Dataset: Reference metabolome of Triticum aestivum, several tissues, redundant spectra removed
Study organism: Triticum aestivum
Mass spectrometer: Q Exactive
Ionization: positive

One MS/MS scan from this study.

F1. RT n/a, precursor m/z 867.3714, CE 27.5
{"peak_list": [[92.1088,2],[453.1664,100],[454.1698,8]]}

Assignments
F1 (867.3714): No confident match or formula.
